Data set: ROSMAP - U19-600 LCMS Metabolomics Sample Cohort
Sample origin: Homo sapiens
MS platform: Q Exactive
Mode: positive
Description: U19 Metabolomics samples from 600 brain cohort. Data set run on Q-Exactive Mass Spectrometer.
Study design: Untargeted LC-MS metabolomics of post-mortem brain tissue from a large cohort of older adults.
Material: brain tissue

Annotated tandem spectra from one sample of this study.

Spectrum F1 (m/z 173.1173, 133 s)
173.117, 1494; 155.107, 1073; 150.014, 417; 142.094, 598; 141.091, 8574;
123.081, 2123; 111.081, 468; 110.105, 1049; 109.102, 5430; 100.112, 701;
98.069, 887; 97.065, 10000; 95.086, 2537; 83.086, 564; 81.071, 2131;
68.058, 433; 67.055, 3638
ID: Ion formula C9H17O3+; adduct and structure open. (p = 1.00)

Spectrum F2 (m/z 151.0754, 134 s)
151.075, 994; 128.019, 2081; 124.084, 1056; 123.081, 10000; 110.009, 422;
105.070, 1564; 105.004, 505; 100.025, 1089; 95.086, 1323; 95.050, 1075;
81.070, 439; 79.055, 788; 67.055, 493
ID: Ion formula C9H11O2+; adduct and structure open. (p = 0.96)

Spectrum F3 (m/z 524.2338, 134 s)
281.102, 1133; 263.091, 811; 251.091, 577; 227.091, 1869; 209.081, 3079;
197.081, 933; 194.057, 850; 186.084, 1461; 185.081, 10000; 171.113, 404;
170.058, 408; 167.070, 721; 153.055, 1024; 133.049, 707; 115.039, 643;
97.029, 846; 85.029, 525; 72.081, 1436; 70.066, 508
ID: Ion C22H38NO13+, likely [M+NH4]+ of C22H34O13; structure open. (p = 0.97)

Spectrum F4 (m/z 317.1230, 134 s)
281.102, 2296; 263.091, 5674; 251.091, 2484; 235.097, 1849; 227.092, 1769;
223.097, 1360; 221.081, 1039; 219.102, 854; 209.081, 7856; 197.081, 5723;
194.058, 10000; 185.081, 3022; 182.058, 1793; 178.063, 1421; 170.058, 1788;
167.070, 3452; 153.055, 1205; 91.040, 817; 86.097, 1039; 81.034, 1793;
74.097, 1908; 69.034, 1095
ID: Best formula C14H20O8 as [M+H]+; not identified further.

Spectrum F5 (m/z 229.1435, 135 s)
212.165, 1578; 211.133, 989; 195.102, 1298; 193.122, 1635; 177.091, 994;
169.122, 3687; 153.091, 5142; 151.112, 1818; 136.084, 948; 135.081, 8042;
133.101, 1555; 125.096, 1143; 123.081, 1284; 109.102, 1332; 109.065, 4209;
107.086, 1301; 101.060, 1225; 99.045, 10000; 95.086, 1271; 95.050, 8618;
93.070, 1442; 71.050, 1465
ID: Main product ions: 169.122 C10H17O2+, 153.091 C9H13O2+, 135.081 C9H11O+, 109.065 C7H9O+, 99.045 C5H7O2+, 95.050 C6H7O+. Ion C12H21O4+, likely [M+H]+ of C12H20O4; structure open. (p = 0.94)

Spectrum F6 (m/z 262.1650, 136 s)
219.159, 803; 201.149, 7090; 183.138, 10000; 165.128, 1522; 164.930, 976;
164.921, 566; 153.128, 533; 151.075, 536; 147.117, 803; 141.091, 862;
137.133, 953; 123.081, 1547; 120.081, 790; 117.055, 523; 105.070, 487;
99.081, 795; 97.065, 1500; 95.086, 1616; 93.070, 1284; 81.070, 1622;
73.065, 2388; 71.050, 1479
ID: Peaks explained: 201.149 C11H21O3+, 183.138 C11H19O2+, 73.065 C4H9O+. Ion C12H24NO5+, likely [M+NH4]+ of C12H20O5; structure open. (p = 0.94)

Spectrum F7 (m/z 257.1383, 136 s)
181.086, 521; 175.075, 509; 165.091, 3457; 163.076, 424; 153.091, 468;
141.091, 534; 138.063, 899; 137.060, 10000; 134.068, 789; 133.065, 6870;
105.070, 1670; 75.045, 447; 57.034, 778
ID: Ion C13H21O5+, likely [M+H]+ of C13H20O5; structure open. (p = 0.97).
Ranked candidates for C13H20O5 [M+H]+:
0.18 2-[4-(3-Hydroxypropyl)-2-methoxyphenoxy]-1,3-propanediol, COc1cc(CCCO)ccc1OC(CO)CO
0.82 none of these

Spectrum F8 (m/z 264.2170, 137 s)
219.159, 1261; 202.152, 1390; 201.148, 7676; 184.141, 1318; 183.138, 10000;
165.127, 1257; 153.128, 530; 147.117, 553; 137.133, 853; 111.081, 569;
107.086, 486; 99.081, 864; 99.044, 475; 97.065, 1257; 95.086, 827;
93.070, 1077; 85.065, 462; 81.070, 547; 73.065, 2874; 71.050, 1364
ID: Ion formula C13H30NO4+; adduct and structure open. (p = 0.91)
